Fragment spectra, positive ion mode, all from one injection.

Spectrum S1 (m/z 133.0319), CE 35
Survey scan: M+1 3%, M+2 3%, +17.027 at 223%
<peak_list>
<pt mz="53.039" intensity="84" ann="C4H5+"/>
<pt mz="57.034" intensity="69" ann="C3H5O+"/>
<pt mz="58.995" intensity="143" ann="C2H3S+"/>
<pt mz="61.011" intensity="892" ann="C2H5S+"/>
<pt mz="72.003" intensity="120"/>
<pt mz="77.006" intensity="56" ann="C2H5OS+"/>
<pt mz="85.011" intensity="129" ann="C4H5S+"/>
<pt mz="85.028" intensity="102" ann="C4H5O2+"/>
<pt mz="87.026" intensity="1000" ann="C4H7S+"/>
<pt mz="133.032" intensity="335" ann="C5H9O2S+ precursor"/>
</peak_list>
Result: Ion formula C5H9O2S+; adduct and structure open. Likely class: Lactones. Observed at 80 s.

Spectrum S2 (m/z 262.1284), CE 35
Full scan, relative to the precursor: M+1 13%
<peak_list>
<pt mz="72.081" intensity="978" ann="C4H10N+"/>
<pt mz="84.081" intensity="702" ann="C5H10N+"/>
<pt mz="87.032" intensity="285"/>
<pt mz="112.039" intensity="258" ann="C5H6NO2+"/>
<pt mz="118.086" intensity="417" ann="C5H12NO2+"/>
<pt mz="130.086" intensity="331" ann="C6H12NO2+"/>
<pt mz="198.112" intensity="371" ann="C10H16NO3+"/>
<pt mz="216.123" intensity="1000" ann="C10H18NO4+"/>
<pt mz="244.118" intensity="687" ann="C11H18NO5+"/>
<pt mz="262.129" intensity="499" ann="C11H20NO6+ precursor"/>
</peak_list>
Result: Ion formula C11H20NO6+; adduct and structure open. Likely class: Carboxylic acids and derivatives. Observed at 83 s.
Chance of each structure for C11H21NO7 [M+H-H2O]+: N-(1-Deoxy-1-fructosyl)valine, CC(C)C(NCC1(O)OC(CO)C(O)C1O)C(=O)O 16%; CC(C)C(NCC(=O)C(O)C(O)C(O)CO)C(=O)O 10%; N-(1-deoxy-fructopyranos-1-yl)-valine betaine, CC(C)C(NCC1(O)OCC(O)C(O)C1O)C(=O)O 4%; other 70%

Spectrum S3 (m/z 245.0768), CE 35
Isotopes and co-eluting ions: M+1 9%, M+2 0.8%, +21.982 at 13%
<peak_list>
<pt mz="82.029" intensity="200" ann="C4H4NO+"/>
<pt mz="100.040" intensity="409" ann="C4H6NO2+"/>
<pt mz="120.045" intensity="195" ann="C7H6NO+"/>
<pt mz="125.035" intensity="1000" ann="C5H5N2O2+"/>
<pt mz="155.045" intensity="523" ann="C6H7N2O3+"/>
<pt mz="163.050" intensity="306" ann="C8H7N2O2+"/>
<pt mz="167.045" intensity="268" ann="C7H7N2O3+"/>
<pt mz="179.045" intensity="227" ann="C8H7N2O3+"/>
<pt mz="191.045" intensity="533" ann="C9H7N2O3+"/>
<pt mz="209.056" intensity="420" ann="C9H9N2O4+"/>
</peak_list>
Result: C9H12N2O6, [M+H]+: Pseudouridine or an isomer (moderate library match). c1[nH]c(=O)[nH]c(=O)c1C1OC(CO)C(O)C1O. Belongs to Nucleosides, nucleotides, and analogues / Nucleoside and nucleotide analogues. Observed at 87 s.

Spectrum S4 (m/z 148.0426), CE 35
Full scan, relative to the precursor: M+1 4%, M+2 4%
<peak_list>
<pt mz="55.018" intensity="43" ann="C3H3O+"/>
<pt mz="58.995" intensity="1000" ann="C2H3S+"/>
<pt mz="76.022" intensity="112" ann="C2H6NS+"/>
<pt mz="84.045" intensity="88" ann="C4H6NO+"/>
<pt mz="85.011" intensity="555" ann="C4H5S+"/>
<pt mz="86.990" intensity="182" ann="C3H3OS+"/>
<pt mz="102.038" intensity="162" ann="C4H8NS+"/>
<pt mz="105.001" intensity="90" ann="C3H5O2S+"/>
<pt mz="131.017" intensity="128" ann="C5H7O2S+"/>
<pt mz="148.043" intensity="91" ann="C5H10NO2S+ precursor"/>
</peak_list>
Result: Ion formula C5H10NO2S+; adduct and structure open. Likely class: Carboxylic acids and derivatives. Observed at 86 s.

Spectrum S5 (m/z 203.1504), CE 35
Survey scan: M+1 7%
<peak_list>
<pt mz="70.065" intensity="1000" ann="C4H8N+"/>
<pt mz="71.060" intensity="404" ann="C3H7N2+"/>
<pt mz="72.081" intensity="50" ann="C4H10N+"/>
<pt mz="88.087" intensity="252" ann="C3H10N3+"/>
<pt mz="115.087" intensity="93" ann="C5H11N2O+"/>
<pt mz="116.071" intensity="440" ann="C5H10NO2+ (piece *CCCC(N)C(=O)O)"/>
<pt mz="133.097" intensity="71" ann="C5H13N2O2+ (piece *NCCCC(N)C(=O)O)"/>
<pt mz="158.129" intensity="139" ann="C7H16N3O+"/>
<pt mz="172.108" intensity="129" ann="C7H14N3O2+"/>
<pt mz="203.151" intensity="294" ann="C8H19N4O2+ precursor"/>
</peak_list>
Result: Putatively Symmetric dimethylarginine (C8H18N4O2, [M+H]+): CN=C(NC)NCCCC(N)C(=O)O. Belongs to Carboxylic acids and derivatives. Observed at 66 s.

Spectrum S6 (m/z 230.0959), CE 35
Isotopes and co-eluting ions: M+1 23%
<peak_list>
<pt mz="60.081" intensity="239" ann="C3H10N+ protonated trimethylamine"/>
<pt mz="68.050" intensity="87" ann="C4H6N+"/>
<pt mz="69.057" intensity="132"/>
<pt mz="70.065" intensity="137"/>
<pt mz="71.069" intensity="99"/>
<pt mz="86.006" intensity="27" ann="C3H4NS+"/>
<pt mz="100.022" intensity="121" ann="C4H6NS+"/>
<pt mz="127.032" intensity="1000" ann="C5H7N2S+"/>
<pt mz="186.106" intensity="291" ann="C8H16N3S+"/>
<pt mz="230.096" intensity="66" ann="C9H16N3O2S+ precursor"/>
</peak_list>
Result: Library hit: Ergothioneine; C9H15N3O2S; [M+H]+; C[N+](C)(C)C(Cc1c[nH]c(=S)[nH]1)C(=O)[O-]. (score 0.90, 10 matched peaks). Observed at 69 s.

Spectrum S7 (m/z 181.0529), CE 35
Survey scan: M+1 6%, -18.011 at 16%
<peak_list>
<pt mz="53.039" intensity="67" ann="C4H5+"/>
<pt mz="55.018" intensity="60" ann="C3H3O+"/>
<pt mz="61.029" intensity="80" ann="C2H5O2+"/>
<pt mz="69.034" intensity="1000" ann="C4H5O+"/>
<pt mz="75.027" intensity="68" ann="C3H7S+"/>
<pt mz="81.034" intensity="128" ann="C5H5O+"/>
<pt mz="84.960" intensity="204"/>
<pt mz="99.044" intensity="66" ann="C5H7O2+"/>
<pt mz="133.032" intensity="97" ann="C5H9O2S+"/>
<pt mz="163.043" intensity="69" ann="C6H11O3S+"/>
</peak_list>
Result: C6H13O4S+; most likely C6H12O4S as [M+H]+. No structure assigned. Observed at 74 s.
Chance of each structure for C6H12O4S [M+H]+: C[S+]([O-])C=CC(O)C(O)CO (in silico) 12%; other 88%

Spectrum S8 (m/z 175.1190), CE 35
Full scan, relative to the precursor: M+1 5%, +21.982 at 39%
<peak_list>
<pt mz="60.056" intensity="249"/>
<pt mz="70.065" intensity="1000" ann="C4H8N+"/>
<pt mz="71.049" intensity="24" ann="C4H7O+"/>
<pt mz="72.081" intensity="43" ann="C4H10N+"/>
<pt mz="84.081" intensity="67"/>
<pt mz="112.087" intensity="18" ann="C5H10N3+"/>
<pt mz="116.071" intensity="157" ann="C5H10NO2+ (piece *CCCC(N)C(=O)O)"/>
<pt mz="130.098" intensity="78" ann="C5H12N3O+"/>
<pt mz="158.092" intensity="43" ann="C6H12N3O2+"/>
<pt mz="175.119" intensity="132" ann="C6H15N4O2+ precursor"/>
</peak_list>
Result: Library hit: Arginine; C6H14N4O2; [M+H]+; N=C(N)NCCCC(N)C(=O)O. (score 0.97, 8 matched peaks). Observed at 55 s.

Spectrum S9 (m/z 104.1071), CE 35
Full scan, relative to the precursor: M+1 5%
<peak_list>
<pt mz="58.065" intensity="178" ann="C3H8N+ dimethyliminium"/>
<pt mz="59.073" intensity="29"/>
<pt mz="60.081" intensity="479" ann="C3H10N+ protonated trimethylamine"/>
<pt mz="104.107" intensity="1000" ann="C5H14NO+ precursor"/>
</peak_list>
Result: [M]+ of C5H14NO: Choline, C[N+](C)(C)CCO. Likely class: Organonitrogen compounds. Observed at 57 s.
Chance of each structure for C5H14NO [M]+: Choline, C[N+](C)(C)CCO 93%; other 7%

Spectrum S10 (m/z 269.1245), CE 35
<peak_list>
<pt mz="69.070" intensity="39"/>
<pt mz="72.045" intensity="89" ann="C3H6NO+"/>
<pt mz="83.086" intensity="33"/>
<pt mz="93.045" intensity="29" ann="C5H5N2+"/>
<pt mz="95.060" intensity="39" ann="C5H7N2+"/>
<pt mz="110.071" intensity="1000" ann="C5H8N3+ histidine immonium"/>
<pt mz="114.055" intensity="83" ann="C5H8NO2+ (piece *C(=O)CCNC(C)=O)"/>
<pt mz="156.077" intensity="473" ann="C6H10N3O2+ (piece *NC(Cc1cnc[nH]1)C(=O)O)"/>
<pt mz="223.120" intensity="37" ann="C10H15N4O2+"/>
<pt mz="269.125" intensity="64" ann="C11H17N4O4+ precursor"/>
</peak_list>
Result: C11H16N4O4, seen as [M+H]+. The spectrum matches N-Acetyl-L-carnosine, CC(=O)NCCC(=O)NC(Cc1cnc[nH]1)C(=O)O (MSI level 2). Compound class: Organic acids and derivatives > Peptidomimetics. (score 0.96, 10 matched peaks). Observed at 85 s.

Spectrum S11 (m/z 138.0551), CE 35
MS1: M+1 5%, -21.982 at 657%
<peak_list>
<pt mz="53.039" intensity="30" ann="C4H5+"/>
<pt mz="65.039" intensity="48" ann="C5H5+"/>
<pt mz="67.054" intensity="25" ann="C5H7+"/>
<pt mz="78.034" intensity="33" ann="C5H4N+"/>
<pt mz="92.050" intensity="96" ann="C6H6N+"/>
<pt mz="93.057" intensity="41" ann="C6H7N+•"/>
<pt mz="94.065" intensity="330" ann="C6H8N+"/>
<pt mz="96.044" intensity="82" ann="C5H6NO+"/>
<pt mz="110.060" intensity="218" ann="C6H8NO+"/>
<pt mz="138.055" intensity="1000" ann="C7H8NO2+ precursor"/>
</peak_list>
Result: Ion formula C7H8NO2+; adduct and structure open. Likely class: Pyridines and derivatives. Observed at 65 s.

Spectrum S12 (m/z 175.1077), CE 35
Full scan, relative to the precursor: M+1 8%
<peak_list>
<pt mz="56.050" intensity="29"/>
<pt mz="58.065" intensity="234" ann="C3H8N+"/>
<pt mz="70.065" intensity="898" ann="C4H8N+"/>
<pt mz="83.013" intensity="44" ann="C4H3O2+"/>
<pt mz="84.081" intensity="87" ann="C5H10N+"/>
<pt mz="86.060" intensity="1000" ann="C4H8NO+"/>
<pt mz="88.022" intensity="33"/>
<pt mz="112.076" intensity="317" ann="C6H10NO+"/>
<pt mz="116.070" intensity="72" ann="C5H10NO2+"/>
<pt mz="175.108" intensity="39" ann="C7H15N2O3+ precursor"/>
</peak_list>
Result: C7H15N2O3+; most likely C7H14N2O3 as [M+H]+. No structure assigned. Likely class: Carboxylic acids and derivatives. Observed at 66 s.

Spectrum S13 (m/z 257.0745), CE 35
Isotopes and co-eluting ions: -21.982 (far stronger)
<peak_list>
<pt mz="57.033" intensity="24"/>
<pt mz="60.980" intensity="12"/>
<pt mz="76.022" intensity="18"/>
<pt mz="81.045" intensity="446" ann="C4H5N2+"/>
<pt mz="116.107" intensity="14"/>
<pt mz="127.050" intensity="1000" ann="C5H7N2O2+"/>
<pt mz="137.928" intensity="13"/>
</peak_list>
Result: Ion formula C8H14N2NaO6+; adduct and structure open. This ion alone may not settle the call. Observed at 73 s.

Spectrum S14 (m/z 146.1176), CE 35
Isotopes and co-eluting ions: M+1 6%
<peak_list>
<pt mz="58.065" intensity="32"/>
<pt mz="60.081" intensity="443" ann="C3H10N+"/>
<pt mz="68.050" intensity="45" ann="C4H6N+"/>
<pt mz="86.060" intensity="69" ann="C4H8NO+"/>
<pt mz="87.044" intensity="1000" ann="C4H7O2+"/>
<pt mz="100.022" intensity="12"/>
<pt mz="100.076" intensity="44" ann="C5H10NO+"/>
<pt mz="146.117" intensity="624" ann="C7H16NO2+ precursor"/>
</peak_list>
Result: Ion formula C7H16NO2+; adduct and structure open. Observed at 65 s.

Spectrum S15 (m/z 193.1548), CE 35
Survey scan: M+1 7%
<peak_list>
<pt mz="58.065" intensity="48" ann="C3H8N+"/>
<pt mz="59.073" intensity="72"/>
<pt mz="76.076" intensity="81" ann="C3H10NO+"/>
<pt mz="118.086" intensity="1000" ann="C5H12NO2+"/>
</peak_list>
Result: Ion formula C8H21N2O3+; adduct and structure open. This ion alone may not settle the call. Observed at 59 s.

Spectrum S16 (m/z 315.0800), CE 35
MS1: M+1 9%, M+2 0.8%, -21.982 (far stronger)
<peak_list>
<pt mz="72.081" intensity="15" ann="C4H10N+"/>
<pt mz="121.040" intensity="8"/>
<pt mz="132.066" intensity="13"/>
<pt mz="138.053" intensity="12" ann="C5H9NNaO2+"/>
<pt mz="154.011" intensity="14" ann="C4H5NNaO4+"/>
<pt mz="156.027" intensity="9" ann="C4H7NNaO4+"/>
<pt mz="182.042" intensity="145" ann="C6H9NNaO4+"/>
<pt mz="239.064" intensity="18" ann="C8H12N2NaO5+"/>
<pt mz="257.074" intensity="74" ann="C8H14N2NaO6+"/>
<pt mz="315.080" intensity="1000" ann="C10H16N2NaO8+ precursor"/>
</peak_list>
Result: EDTA, C10H16N2O8, [M+Na]+, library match (level 2). SMILES O=C(O)CN(CCN(CC(=O)O)CC(=O)O)CC(=O)O. Belongs to Organic acids and derivatives > Carboxylic acids and derivatives. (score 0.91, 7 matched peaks). Observed at 67 s.

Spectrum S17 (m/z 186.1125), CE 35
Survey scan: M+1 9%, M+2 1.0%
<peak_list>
<pt mz="56.050" intensity="47" ann="C3H6N+"/>
<pt mz="67.054" intensity="293" ann="C5H7+"/>
<pt mz="71.049" intensity="54" ann="C4H7O+"/>
<pt mz="74.060" intensity="96" ann="C3H8NO+"/>
<pt mz="95.049" intensity="248" ann="C6H7O+"/>
<pt mz="113.060" intensity="45" ann="C6H9O2+"/>
<pt mz="122.097" intensity="79" ann="C8H12N+"/>
<pt mz="126.091" intensity="504" ann="C7H12NO+"/>
<pt mz="168.102" intensity="304" ann="C9H14NO2+"/>
<pt mz="186.112" intensity="1000" ann="C9H16NO3+ precursor"/>
</peak_list>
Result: Ion formula C9H16NO3+; adduct and structure open. Observed at 76 s.

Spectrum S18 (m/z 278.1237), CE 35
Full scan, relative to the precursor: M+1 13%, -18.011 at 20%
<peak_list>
<pt mz="70.065" intensity="270" ann="C4H8N+"/>
<pt mz="97.028" intensity="84" ann="C5H5O2+"/>
<pt mz="100.076" intensity="247" ann="C5H10NO+"/>
<pt mz="112.076" intensity="113" ann="C6H10NO+"/>
<pt mz="116.071" intensity="344" ann="C5H10NO2+"/>
<pt mz="128.071" intensity="711" ann="C6H10NO2+"/>
<pt mz="214.108" intensity="304" ann="C10H16NO4+"/>
<pt mz="232.118" intensity="212" ann="C10H18NO5+"/>
<pt mz="242.102" intensity="500" ann="C11H16NO5+"/>
<pt mz="260.113" intensity="1000" ann="C11H18NO6+"/>
</peak_list>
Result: C11H20NO7+; most likely C11H19NO7 as [M+H]+. No structure assigned. Likely class: Carboxylic acids and derivatives. Observed at 70 s.
Chance of each structure for C11H19NO7 [M+H]+: O=C(O)C1CCCN1CC1(O)OCC(O)C(O)C1O 9%; N-(1-Deoxy-1-fructosyl)proline, O=C(O)C1CCCN1CC1(O)OC(CO)C(O)C1O 7%; O=C(O)C1CCCN1C1C(O)OC(CO)C(O)C1O 4%; O=CC(O)C(O)C(O)C(O)CN1CCCC1C(=O)O (in silico) 3%; other 77%

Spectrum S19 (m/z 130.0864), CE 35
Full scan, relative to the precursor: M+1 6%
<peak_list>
<pt mz="56.050" intensity="48" ann="C3H6N+"/>
<pt mz="57.070" intensity="10"/>
<pt mz="67.054" intensity="17"/>
<pt mz="84.081" intensity="1000" ann="C5H10N+"/>
<pt mz="130.086" intensity="124" ann="C6H12NO2+ precursor"/>
</peak_list>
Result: Ion formula C6H12NO2+; adduct and structure open. Likely class: Carboxylic acids and derivatives. May be an in-source fragment. Observed at 77 s.

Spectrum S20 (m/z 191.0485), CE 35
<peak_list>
<pt mz="56.050" intensity="51" ann="C3H6N+"/>
<pt mz="58.065" intensity="169" ann="C3H8N+"/>
<pt mz="58.995" intensity="44" ann="C2H3S+"/>
<pt mz="70.065" intensity="92" ann="C4H8N+"/>
<pt mz="76.022" intensity="74" ann="C2H6NS+"/>
<pt mz="76.039" intensity="69" ann="C2H6NO2+"/>
<pt mz="88.022" intensity="1000" ann="C3H6NS+"/>
<pt mz="102.055" intensity="44" ann="C4H8NO2+"/>
<pt mz="116.071" intensity="92" ann="C5H10NO2+"/>
<pt mz="128.071" intensity="30"/>
</peak_list>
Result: C6H11N2O3S+; most likely C6H10N2O3S as [M+H]+. No structure assigned. Likely class: Carboxylic acids and derivatives. Observed at 71 s.
Chance of each structure for C6H10N2O3S [M+H]+: 2-[[(4R)-1,3-thiazolidine-4-carbonyl]amino]acetic acid, O=C(O)CNC(=O)C1CSCN1 (in silico) 22%; other 78%

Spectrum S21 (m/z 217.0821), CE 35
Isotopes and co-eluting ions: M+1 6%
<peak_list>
<pt mz="56.050" intensity="494" ann="C3H6N+"/>
<pt mz="58.065" intensity="65" ann="C3H8N+"/>
<pt mz="70.065" intensity="54" ann="C4H8N+"/>
<pt mz="74.060" intensity="38"/>
<pt mz="102.055" intensity="1000" ann="C4H8NO2+"/>
<pt mz="130.074" intensity="32"/>
<pt mz="143.082" intensity="196" ann="C6H11N2O2+"/>
<pt mz="171.077" intensity="42" ann="C7H11N2O3+"/>
<pt mz="189.087" intensity="356" ann="C7H13N2O4+"/>
<pt mz="217.082" intensity="42" ann="C8H13N2O5+ precursor"/>
</peak_list>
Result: C8H13N2O5+; most likely C8H12N2O5 as [M+H]+. No structure assigned. Likely class: Carboxylic acids and derivatives. Observed at 65 s.
Chance of each structure: 2-[4-(carboxymethyl)-3-oxopiperazin-1-yl]acetic acid, O=C(O)CN1CCN(CC(=O)O)C(=O)C1 as [M+H]+ 29%; Ethylenediaminetriacetic acid, O=C(O)CNCCN(CC(=O)O)CC(=O)O as [M+H-H2O]+ 18%; other 53%

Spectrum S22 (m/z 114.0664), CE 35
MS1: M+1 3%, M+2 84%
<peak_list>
<pt mz="68.050" intensity="6"/>
<pt mz="72.045" intensity="27" ann="C3H6NO+"/>
<pt mz="86.071" intensity="39" ann="C3H8N3+"/>
<pt mz="104.082" intensity="10"/>
<pt mz="114.066" intensity="1000" ann="C4H8N3O+ precursor"/>
</peak_list>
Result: Ion formula C4H8N3O+; adduct and structure open. Observed at 58 s.
Chance of each structure: Creatinine, Cn1cc(O)nc1N as [M+H]+ 14%; Creatine, CN(CC(=O)O)C(=N)N as [M+H-H2O]+ 12%; other 74%

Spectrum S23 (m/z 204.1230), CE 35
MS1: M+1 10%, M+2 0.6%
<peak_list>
<pt mz="57.034" intensity="19" ann="C3H5O+"/>
<pt mz="60.081" intensity="95" ann="C3H10N+ protonated trimethylamine"/>
<pt mz="85.029" intensity="1000" ann="C4H5O2+ acylcarnitine marker"/>
<pt mz="144.102" intensity="21" ann="C7H14NO2+"/>
<pt mz="145.050" intensity="37" ann="C6H9O4+"/>
<pt mz="204.123" intensity="106" ann="C9H18NO4+ precursor"/>
</peak_list>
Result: Putatively Acetylcarnitine (C9H17NO4, [M+H]+): CC(=O)OC(CC(=O)[O-])C[N+](C)(C)C. (Lipids and lipid-like molecules > Fatty Acyls). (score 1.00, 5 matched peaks). Observed at 83 s.

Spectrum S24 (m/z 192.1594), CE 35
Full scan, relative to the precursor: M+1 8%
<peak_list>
<pt mz="56.050" intensity="119" ann="C3H6N+"/>
<pt mz="59.049" intensity="394" ann="C3H7O+"/>
<pt mz="70.065" intensity="98" ann="C4H8N+"/>
<pt mz="81.070" intensity="99" ann="C6H9+"/>
<pt mz="98.097" intensity="1000" ann="C6H12N+"/>
<pt mz="116.107" intensity="167" ann="C6H14NO+"/>
<pt mz="146.027" intensity="112"/>
<pt mz="156.138" intensity="238" ann="C9H18NO+"/>
<pt mz="174.149" intensity="688" ann="C9H20NO2+"/>
<pt mz="192.159" intensity="703" ann="C9H22NO3+ precursor"/>
</peak_list>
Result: Triisopropanolamine, C9H21NO3, [M+H]+, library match (level 2). SMILES CC(O)CN(CC(C)O)CC(C)O. Observed at 80 s.

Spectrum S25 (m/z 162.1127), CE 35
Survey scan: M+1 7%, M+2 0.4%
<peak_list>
<pt mz="57.034" intensity="105" ann="C3H5O+"/>
<pt mz="58.065" intensity="46" ann="C3H8N+"/>
<pt mz="59.073" intensity="36"/>
<pt mz="60.081" intensity="568" ann="C3H10N+"/>
<pt mz="61.029" intensity="10"/>
<pt mz="85.029" intensity="437" ann="C4H5O2+"/>
<pt mz="98.060" intensity="8"/>
<pt mz="102.092" intensity="306" ann="C5H12NO+"/>
<pt mz="103.039" intensity="639" ann="C4H7O3+"/>
<pt mz="162.113" intensity="1000" ann="C7H16NO3+ precursor"/>
</peak_list>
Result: Ion formula C7H16NO3+; adduct and structure open. Likely class: Organonitrogen compounds. Observed at 60 s.

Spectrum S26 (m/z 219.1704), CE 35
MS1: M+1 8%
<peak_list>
<pt mz="56.050" intensity="18"/>
<pt mz="58.065" intensity="25"/>
<pt mz="76.076" intensity="22"/>
<pt mz="84.044" intensity="31"/>
<pt mz="84.081" intensity="50" ann="C5H10N+"/>
<pt mz="86.060" intensity="55" ann="C4H8NO+"/>
<pt mz="130.050" intensity="43"/>
<pt mz="144.102" intensity="1000" ann="C7H14NO2+"/>
<pt mz="156.065" intensity="19"/>
<pt mz="219.174" intensity="23"/>
</peak_list>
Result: Tentative composition C10H23N2O3+. Observed at 69 s.

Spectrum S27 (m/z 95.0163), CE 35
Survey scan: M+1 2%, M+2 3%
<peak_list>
<pt mz="62.990" intensity="524" ann="CH3OS+"/>
<pt mz="63.998" intensity="50"/>
<pt mz="67.054" intensity="16"/>
<pt mz="77.006" intensity="6"/>
<pt mz="77.039" intensity="7"/>
<pt mz="79.993" intensity="50"/>
<pt mz="95.016" intensity="1000" ann="C2H7O2S+ precursor"/>
</peak_list>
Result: Ion formula C2H7O2S+; adduct and structure open. Observed at 76 s.

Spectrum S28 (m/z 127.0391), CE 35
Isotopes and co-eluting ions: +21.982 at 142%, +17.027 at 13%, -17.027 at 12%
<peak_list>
<pt mz="53.039" intensity="605" ann="C4H5+"/>
<pt mz="55.018" intensity="243" ann="C3H3O+"/>
<pt mz="55.054" intensity="293" ann="C4H7+"/>
<pt mz="69.034" intensity="1000" ann="C4H5O+"/>
<pt mz="81.034" intensity="510" ann="C5H5O+"/>
<pt mz="83.013" intensity="278" ann="C4H3O2+"/>
<pt mz="83.049" intensity="219" ann="C5H7O+"/>
<pt mz="99.044" intensity="268" ann="C5H7O2+"/>
<pt mz="109.076" intensity="222"/>
<pt mz="127.039" intensity="314" ann="C6H7O3+ precursor"/>
</peak_list>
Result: Ion formula C6H7O3+; adduct and structure open. Observed at 75 s.

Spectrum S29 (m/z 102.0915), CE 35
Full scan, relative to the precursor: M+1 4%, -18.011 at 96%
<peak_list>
<pt mz="56.050" intensity="133" ann="C3H6N+"/>
<pt mz="57.057" intensity="88"/>
<pt mz="74.024" intensity="20"/>
<pt mz="74.060" intensity="14"/>
<pt mz="84.044" intensity="16"/>
<pt mz="84.081" intensity="1000" ann="C5H10N+"/>
<pt mz="85.028" intensity="25"/>
<pt mz="85.089" intensity="485"/>
<pt mz="102.091" intensity="669" ann="C5H12NO+ precursor"/>
</peak_list>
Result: Ion formula C5H12NO+; adduct and structure open. Observed at 79 s.

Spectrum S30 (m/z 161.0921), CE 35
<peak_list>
<pt mz="55.054" intensity="1000" ann="C4H7+"/>
<pt mz="56.058" intensity="695"/>
<pt mz="58.065" intensity="565" ann="C3H8N+"/>
<pt mz="60.081" intensity="647" ann="C3H10N+"/>
<pt mz="61.084" intensity="328"/>
<pt mz="72.081" intensity="457" ann="C4H10N+"/>
<pt mz="100.076" intensity="291" ann="C5H10NO+"/>
<pt mz="101.060" intensity="620" ann="C5H9O2+"/>
<pt mz="102.063" intensity="612"/>
<pt mz="113.023" intensity="286"/>
</peak_list>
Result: C6H13N2O3+; most likely C6H12N2O3 as [M+H]+. No structure assigned. Observed at 82 s.
Chance of each structure for C6H12N2O3 [M+H]+: N-carbamoyl-valine, CC(C)C(NC(N)=O)C(=O)O 30%; other 70%

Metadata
Acquired on: Thermo Orbitrap ID-X tribrid
Run type: pooled QC
Sample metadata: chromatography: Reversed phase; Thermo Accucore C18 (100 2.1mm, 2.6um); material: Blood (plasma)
Data set: Metabolomics of COVID patients
Accession: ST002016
